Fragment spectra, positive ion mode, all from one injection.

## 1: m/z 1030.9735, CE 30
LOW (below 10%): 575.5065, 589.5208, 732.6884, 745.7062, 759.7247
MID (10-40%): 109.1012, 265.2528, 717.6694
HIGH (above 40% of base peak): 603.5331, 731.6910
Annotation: Best ion formula, uncertain: C66H128NO6+. It comes off at 22.0 min.
Peaks: m/z 745.7062 C49H93O4+; m/z 731.6910 C48H91O4+; m/z 603.5331 C39H71O4+; m/z 265.2528 C18H33O+; m/z 109.1012 C8H13+

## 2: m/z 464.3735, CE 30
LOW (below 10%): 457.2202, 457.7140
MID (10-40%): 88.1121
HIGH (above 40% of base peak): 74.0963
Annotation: Ion formula C28H50NO4+; adduct and structure open. It comes off at 22.0 min.
Peaks: m/z 88.1121 C5H14N+; m/z 74.0963 C4H12N+

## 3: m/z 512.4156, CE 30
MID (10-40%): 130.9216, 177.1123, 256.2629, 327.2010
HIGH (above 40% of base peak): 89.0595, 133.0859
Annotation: Ion C26H58NO8+, likely [M+NH4]+ of C26H54O8; structure open. Likely class: Organooxygen compounds. It comes off at 22.0 min.
Peaks: m/z 327.2010 C14H31O8+ (loss of C12H27N); m/z 256.2629 C16H34NO+; m/z 177.1123 C8H17O4+; m/z 133.0859 C6H13O3+; m/z 89.0595 C4H9O2+
Structure candidates for C26H54O8 [M+NH4]+, most likely first: 30% Dodecylheptaglycol, CCCCCCCCCCCCOCCOCCOCCOCCOCCOCCOCCO; 5% CCCCCCCCCCC(C)OCCOCCOCCOCCOCCOCCOCCO (in silico); 65% not listed

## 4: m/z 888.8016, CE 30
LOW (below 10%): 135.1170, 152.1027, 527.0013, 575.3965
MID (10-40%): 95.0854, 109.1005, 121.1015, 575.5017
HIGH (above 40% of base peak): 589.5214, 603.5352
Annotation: triacylglycerol; TG 53:3; C56H102O6; [M+NH4]+. It comes off at 22.0 min.
Peaks: m/z 603.5352 C39H71O4+; m/z 575.5017 C37H67O4+; m/z 135.1170 C10H15+; m/z 121.1015 C9H13+; m/z 109.1005 C8H13+; m/z 95.0854 C7H11+

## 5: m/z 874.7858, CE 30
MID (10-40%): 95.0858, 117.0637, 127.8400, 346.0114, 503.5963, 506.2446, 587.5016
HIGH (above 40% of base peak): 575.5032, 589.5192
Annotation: [M+NH4]+ of TG 52:3, C55H100O6 (rule-based lipid annotation). It comes off at 22.0 min.
Peaks: m/z 589.5192 C38H69O4+; m/z 587.5016 C38H67O4+; m/z 575.5032 C37H67O4+; m/z 95.0858 C7H11+

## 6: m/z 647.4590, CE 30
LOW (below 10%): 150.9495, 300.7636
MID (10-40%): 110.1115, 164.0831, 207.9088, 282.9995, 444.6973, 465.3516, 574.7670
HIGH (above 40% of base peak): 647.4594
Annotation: No confident match or formula. It comes off at 22.0 min.

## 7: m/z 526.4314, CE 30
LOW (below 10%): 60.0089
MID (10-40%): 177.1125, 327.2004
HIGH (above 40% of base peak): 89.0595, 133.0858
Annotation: Ion C27H60NO8+, likely [M+NH4]+ of C27H56O8; structure open. Likely class: Organooxygen compounds. It comes off at 22.0 min.
Peaks: m/z 327.2004 C14H31O8+ (loss of C13H29N)
Structure candidates for C27H56O8 [M+NH4]+, most likely first: 19% CCCCCCCCCCCCCOCCOCCOCCOCCOCCOCCOCCO; 10% CCCCCCCCCCCC(C)OCCOCCOCCOCCOCCOCCOCCO (in silico); 71% not listed

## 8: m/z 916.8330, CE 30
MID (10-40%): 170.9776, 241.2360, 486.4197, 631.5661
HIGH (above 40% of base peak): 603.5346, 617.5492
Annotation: Level 3: TG 55:3 | C58H106O6 | [M+NH4]+. It comes off at 22.1 min.
Peaks: m/z 631.5661 C41H75O4+; m/z 617.5492 C40H73O4+; m/z 603.5346 C39H71O4+

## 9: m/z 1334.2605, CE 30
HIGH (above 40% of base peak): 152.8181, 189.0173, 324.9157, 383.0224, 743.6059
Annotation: No annotation. It comes off at 22.1 min.

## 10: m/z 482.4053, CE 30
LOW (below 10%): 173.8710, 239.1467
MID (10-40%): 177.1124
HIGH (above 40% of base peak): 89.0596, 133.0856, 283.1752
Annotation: Ion C25H56NO7+, likely [M+NH4]+ of C25H52O7; structure open. Likely class: Organooxygen compounds. It comes off at 22.1 min.
Peaks: m/z 283.1752 C12H27O7+ (loss of C13H29N)
Structure candidates for C25H52O7 [M+NH4]+, most likely first: 28% CCCCCCCCCCCCCOCCOCCOCCOCCOCCOCCO; 6% CCCCCCCCCCCC(C)OCCOCCOCCOCCOCCOCCO (in silico); 66% not listed

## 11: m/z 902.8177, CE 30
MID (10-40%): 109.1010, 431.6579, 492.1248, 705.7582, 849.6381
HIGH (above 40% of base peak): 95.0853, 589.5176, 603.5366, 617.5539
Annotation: Lipid: TG 54:3 (C57H104O6, [M+NH4]+). Only the total of carbons and double bonds is known. It comes off at 22.1 min.
Peaks: m/z 589.5176 C38H69O4+; m/z 109.1010 C8H13+; m/z 95.0853 C7H11+

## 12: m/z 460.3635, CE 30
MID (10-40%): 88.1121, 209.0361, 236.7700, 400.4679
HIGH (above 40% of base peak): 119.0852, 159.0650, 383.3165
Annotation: Ion formula C25H50NO6+; adduct and structure open. It comes off at 22.1 min.
Peaks: m/z 159.0650 C7H11O4+; m/z 119.0852 C9H11+

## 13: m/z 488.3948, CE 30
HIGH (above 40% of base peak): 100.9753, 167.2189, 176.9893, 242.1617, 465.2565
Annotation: Not annotated. It comes off at 22.1 min.

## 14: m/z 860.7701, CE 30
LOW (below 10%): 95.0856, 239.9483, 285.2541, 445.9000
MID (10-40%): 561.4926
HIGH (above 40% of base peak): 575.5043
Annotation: [M+NH4]+ of TG 51:3, C54H98O6 (rule-based lipid annotation). It comes off at 22.1 min.
Peaks: m/z 95.0856 C7H11+

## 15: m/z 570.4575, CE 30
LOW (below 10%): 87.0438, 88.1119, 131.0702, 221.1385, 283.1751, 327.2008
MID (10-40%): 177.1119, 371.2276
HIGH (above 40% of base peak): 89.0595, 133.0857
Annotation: Ion C29H64NO9+, likely [M+NH4]+ of C29H60O9; structure open. Likely class: Organooxygen compounds. It comes off at 22.1 min.
Peaks: m/z 371.2276 C16H35O9+ (loss of C13H29N); m/z 327.2008 C14H31O8+; m/z 177.1119 C8H17O4+; m/z 133.0857 C6H13O3+; m/z 89.0595 C4H9O2+
Structure candidates for C29H60O9 [M+NH4]+, most likely first: 26% CCCCCCCCCCCC(C)OCCOCCOCCOCCOCCOCCOCCOCCO; 14% CCCCCCCCCCCCCOCCOCCOCCOCCOCCOCCOCCOCCO; 4% CCCCCCCCCCC(CC)OCCOCCOCCOCCOCCOCCOCCOCCO (in silico); 3% CCCCCCC(CCCCCC)OCCOCCOCCOCCOCCOCCOCCOCCO (in silico); 53% not listed

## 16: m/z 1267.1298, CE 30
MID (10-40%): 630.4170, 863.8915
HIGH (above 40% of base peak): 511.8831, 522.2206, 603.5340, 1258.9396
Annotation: No annotation. It comes off at 22.1 min.

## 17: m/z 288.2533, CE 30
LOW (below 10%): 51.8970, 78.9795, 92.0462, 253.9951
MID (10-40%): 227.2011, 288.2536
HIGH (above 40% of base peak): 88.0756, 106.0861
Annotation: Lauryl diethanolamide, CCCCCCCCCCCC(=O)N(CCO)CCO or a close isomer (C16H33NO3, [M+H]+). Likely class: Fatty Acyls. It comes off at 22.1 min.
Peaks: m/z 288.2536 C16H34NO3+ (precursor); m/z 227.2011 C14H27O2+ (loss of C2H7NO); m/z 106.0861 C4H12NO2+ (loss of C12H22O); m/z 88.0756 C4H10NO+
Structure candidates for C16H33NO3 [M+H]+, most likely first: 16% Lauryl diethanolamide, CCCCCCCCCCCC(=O)N(CCO)CCO; 84% not listed

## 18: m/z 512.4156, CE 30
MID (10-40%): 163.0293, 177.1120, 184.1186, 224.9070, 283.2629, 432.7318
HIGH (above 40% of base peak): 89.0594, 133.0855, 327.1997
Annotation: Ion C26H58NO8+, likely [M+NH4]+ of C26H54O8; structure open. Likely class: Organooxygen compounds. It comes off at 22.1 min.
Peaks: m/z 177.1120 C8H17O4+; m/z 133.0855 C6H13O3+; m/z 89.0594 C4H9O2+
Structure candidates for C26H54O8 [M+NH4]+, most likely first: 30% Dodecylheptaglycol, CCCCCCCCCCCCOCCOCCOCCOCCOCCOCCOCCO; 5% CCCCCCCCCCC(C)OCCOCCOCCOCCOCCOCCOCCO (in silico); 65% not listed

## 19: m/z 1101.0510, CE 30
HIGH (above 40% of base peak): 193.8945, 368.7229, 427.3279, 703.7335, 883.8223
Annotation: No confident match or formula. It comes off at 22.1 min.

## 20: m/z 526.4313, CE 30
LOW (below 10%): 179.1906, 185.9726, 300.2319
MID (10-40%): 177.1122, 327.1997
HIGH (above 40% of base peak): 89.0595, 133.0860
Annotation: Ion C27H60NO8+, likely [M+NH4]+ of C27H56O8; structure open. Likely class: Organooxygen compounds. It comes off at 22.1 min.
Structure candidates for C27H56O8 [M+NH4]+, most likely first: 19% CCCCCCCCCCCCCOCCOCCOCCOCCOCCOCCOCCO; 10% CCCCCCCCCCCC(C)OCCOCCOCCOCCOCCOCCOCCO (in silico); 71% not listed

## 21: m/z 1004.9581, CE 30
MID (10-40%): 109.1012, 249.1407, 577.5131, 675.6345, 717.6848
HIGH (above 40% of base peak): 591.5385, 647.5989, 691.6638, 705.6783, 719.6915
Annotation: [M+NH4]+ of TG 61:1, C64H122O6 (rule-based lipid annotation). It comes off at 22.2 min.
Peaks: m/z 719.6915 C47H91O4+; m/z 109.1012 C8H13+

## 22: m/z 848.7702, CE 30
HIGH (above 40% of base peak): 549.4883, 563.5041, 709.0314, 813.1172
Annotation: Ion C53H102NO6+, likely [M+NH4]+ of C53H98O6; structure open. Likely class: Glycerolipids. It comes off at 22.2 min.
Peaks: m/z 563.5041 C36H67O4+; m/z 549.4883 C35H65O4+

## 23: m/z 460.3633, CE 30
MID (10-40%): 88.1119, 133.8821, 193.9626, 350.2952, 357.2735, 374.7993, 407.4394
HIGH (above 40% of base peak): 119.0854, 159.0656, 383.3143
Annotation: Ion formula C25H50NO6+; adduct and structure open. Likely class: Glycerolipids. It comes off at 22.2 min.
Peaks: m/z 383.3143 C23H43O4+ (loss of C2H7NO2); m/z 159.0656 C7H11O4+; m/z 119.0854 C9H11+

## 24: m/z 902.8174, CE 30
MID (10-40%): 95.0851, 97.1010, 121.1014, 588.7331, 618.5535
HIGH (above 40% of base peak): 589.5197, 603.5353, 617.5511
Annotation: triacylglycerol; TG 54:3; C57H104O6; [M+NH4]+. It comes off at 22.2 min.
Peaks: m/z 617.5511 C40H73O4+; m/z 603.5353 C39H71O4+; m/z 589.5197 C38H69O4+; m/z 121.1014 C9H13+; m/z 97.1010 C7H13+; m/z 95.0851 C7H11+

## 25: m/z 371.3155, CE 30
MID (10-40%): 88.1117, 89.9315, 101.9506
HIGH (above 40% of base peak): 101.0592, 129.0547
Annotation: Ion formula C22H43O4+; adduct and structure open. It comes off at 22.2 min.
Peaks: m/z 129.0547 C6H9O3+; m/z 101.0592 C5H9O2+

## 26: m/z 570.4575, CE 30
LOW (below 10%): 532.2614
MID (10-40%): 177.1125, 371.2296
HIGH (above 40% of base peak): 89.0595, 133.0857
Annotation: Ion C29H64NO9+, likely [M+NH4]+ of C29H60O9; structure open. Likely class: Organooxygen compounds. It comes off at 22.2 min.
Peaks: m/z 177.1125 C8H17O4+; m/z 133.0857 C6H13O3+; m/z 89.0595 C4H9O2+
Structure candidates for C29H60O9 [M+NH4]+, most likely first: 26% CCCCCCCCCCCC(C)OCCOCCOCCOCCOCCOCCOCCOCCO; 14% CCCCCCCCCCCCCOCCOCCOCCOCCOCCOCCOCCOCCO; 4% CCCCCCCCCCC(CC)OCCOCCOCCOCCOCCOCCOCCOCCO (in silico); 3% CCCCCCC(CCCCCC)OCCOCCOCCOCCOCCOCCOCCOCCO (in silico); 53% not listed

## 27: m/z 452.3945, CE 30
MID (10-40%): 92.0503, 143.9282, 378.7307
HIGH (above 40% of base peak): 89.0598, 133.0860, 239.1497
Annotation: Ion formula C24H54NO6+; adduct and structure open. Likely class: Organooxygen compounds. It comes off at 22.2 min.

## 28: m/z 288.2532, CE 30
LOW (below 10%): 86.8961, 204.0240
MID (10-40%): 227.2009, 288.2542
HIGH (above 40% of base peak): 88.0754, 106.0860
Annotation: Lauryl diethanolamide, CCCCCCCCCCCC(=O)N(CCO)CCO or a close isomer (C16H33NO3, [M+H]+). Likely class: Fatty Acyls. It comes off at 22.2 min.
Peaks: m/z 288.2542 C16H34NO3+ (precursor); m/z 227.2009 C14H27O2+ (loss of C2H7NO); m/z 106.0860 C4H12NO2+ (loss of C12H22O); m/z 88.0754 C4H10NO+
Structure candidates for C16H33NO3 [M+H]+, most likely first: 16% Lauryl diethanolamide, CCCCCCCCCCCC(=O)N(CCO)CCO; 84% not listed

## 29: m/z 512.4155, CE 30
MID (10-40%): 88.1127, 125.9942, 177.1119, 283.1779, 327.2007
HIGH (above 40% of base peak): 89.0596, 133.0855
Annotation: Ion C26H58NO8+, likely [M+NH4]+ of C26H54O8; structure open. Likely class: Organooxygen compounds. It comes off at 22.2 min.
Peaks: m/z 327.2007 C14H31O8+ (loss of C12H27N); m/z 177.1119 C8H17O4+; m/z 133.0855 C6H13O3+; m/z 89.0596 C4H9O2+
Structure candidates for C26H54O8 [M+NH4]+, most likely first: 30% Dodecylheptaglycol, CCCCCCCCCCCCOCCOCCOCCOCCOCCOCCOCCO; 5% CCCCCCCCCCC(C)OCCOCCOCCOCCOCCOCCOCCO (in silico); 65% not listed

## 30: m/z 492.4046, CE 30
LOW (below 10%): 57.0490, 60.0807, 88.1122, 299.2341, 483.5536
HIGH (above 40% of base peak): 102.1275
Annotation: Best ion formula, uncertain: C30H54NO4+. It comes off at 22.2 min.
Peaks: m/z 102.1275 C6H16N+

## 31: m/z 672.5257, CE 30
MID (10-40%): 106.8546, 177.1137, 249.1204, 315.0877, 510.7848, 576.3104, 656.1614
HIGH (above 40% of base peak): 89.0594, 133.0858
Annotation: Ion formula C34H74NO11+; adduct and structure open. Likely class: Organooxygen compounds. It comes off at 22.2 min.
Peaks: m/z 177.1137 C11H15NO+•; m/z 133.0858 C6H13O3+; m/z 89.0594 C4H9O2+

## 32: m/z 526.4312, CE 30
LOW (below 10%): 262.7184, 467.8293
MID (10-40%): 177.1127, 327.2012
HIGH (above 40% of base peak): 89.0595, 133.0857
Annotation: Ion C27H60NO8+, likely [M+NH4]+ of C27H56O8; structure open. Likely class: Organooxygen compounds. It comes off at 22.2 min.
Peaks: m/z 327.2012 C14H31O8+ (loss of C13H29N)
Structure candidates for C27H56O8 [M+NH4]+, most likely first: 19% CCCCCCCCCCCCCOCCOCCOCCOCCOCCOCCOCCO; 10% CCCCCCCCCCCC(C)OCCOCCOCCOCCOCCOCCOCCO (in silico); 71% not listed

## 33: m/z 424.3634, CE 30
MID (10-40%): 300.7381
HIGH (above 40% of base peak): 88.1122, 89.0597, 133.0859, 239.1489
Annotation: Ion formula C22H50NO6+; adduct and structure open. Likely class: Organooxygen compounds. It comes off at 22.3 min.
Peaks: m/z 239.1489 C10H23O6+ (loss of C12H27N)

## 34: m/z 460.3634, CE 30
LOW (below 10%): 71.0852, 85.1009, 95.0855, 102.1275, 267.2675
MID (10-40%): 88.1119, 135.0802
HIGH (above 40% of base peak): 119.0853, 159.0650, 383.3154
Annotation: Ion formula C25H50NO6+; adduct and structure open. Likely class: Glycerolipids. It comes off at 22.3 min.
Peaks: m/z 383.3154 C23H43O4+ (loss of C2H7NO2); m/z 267.2675 C18H35O+ (loss of C7H15NO5); m/z 159.0650 C7H11O4+; m/z 135.0802 C9H11O+; m/z 119.0853 C9H11+; m/z 95.0855 C7H11+; m/z 85.1009 C6H13+; m/z 71.0852 C5H11+

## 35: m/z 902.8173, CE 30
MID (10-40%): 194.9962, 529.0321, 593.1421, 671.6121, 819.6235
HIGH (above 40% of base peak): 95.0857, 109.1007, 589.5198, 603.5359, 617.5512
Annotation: Lipid: TG 54:3 (C57H104O6, [M+NH4]+). It comes off at 22.3 min.
Peaks: m/z 617.5512 C40H73O4+; m/z 589.5198 C38H69O4+; m/z 109.1007 C8H13+; m/z 95.0857 C7H11+

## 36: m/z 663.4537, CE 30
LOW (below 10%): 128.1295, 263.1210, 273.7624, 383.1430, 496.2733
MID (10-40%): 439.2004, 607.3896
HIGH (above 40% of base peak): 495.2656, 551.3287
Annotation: [M+H]+ of Tris(2,4-di-tert-butylphenyl)phosphate (C42H63O4P); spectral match. CC(C)(C)c1ccc(OP(=O)(Oc2ccc(C(C)(C)C)cc2C(C)(C)C)Oc2ccc(C(C)(C)C)cc2C(C)(C)C)c(C(C)(C)C)c1. Compound class: Organic acids and derivatives / Organic phosphoric acids and derivatives. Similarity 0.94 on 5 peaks. It comes off at 22.3 min.
Peaks: m/z 607.3896 C38H56O4P+ (loss of C4H8); m/z 551.3287 C34H48O4P+ (loss of C8H16); m/z 495.2656 C30H40O4P+ (loss of C12H24)

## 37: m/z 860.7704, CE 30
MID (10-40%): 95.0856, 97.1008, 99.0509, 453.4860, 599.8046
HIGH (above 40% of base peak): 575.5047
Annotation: triacylglycerol; TG 51:3; C54H98O6; [M+NH4]+. It comes off at 22.3 min.
Peaks: m/z 97.1008 C7H13+; m/z 95.0856 C7H11+

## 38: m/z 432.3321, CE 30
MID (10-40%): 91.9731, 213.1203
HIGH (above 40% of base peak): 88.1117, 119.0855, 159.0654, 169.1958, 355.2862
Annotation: Ion formula C23H46NO6+; adduct and structure open. It comes off at 22.3 min.
Peaks: m/z 169.1958 C12H25+; m/z 159.0654 C7H11O4+; m/z 119.0855 C9H11+

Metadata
Source: Caenorhabditis elegans
Mass spectrometer: Thermo Orbitrap ID-X Tribrid
Genotype: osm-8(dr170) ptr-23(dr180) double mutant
Time: day 1 adult
Medium: NGM plates with OP50, 51 mM NaCl
Method: positive mode lipidomics, C18
Material: whole worms (day 1 adults)
Sample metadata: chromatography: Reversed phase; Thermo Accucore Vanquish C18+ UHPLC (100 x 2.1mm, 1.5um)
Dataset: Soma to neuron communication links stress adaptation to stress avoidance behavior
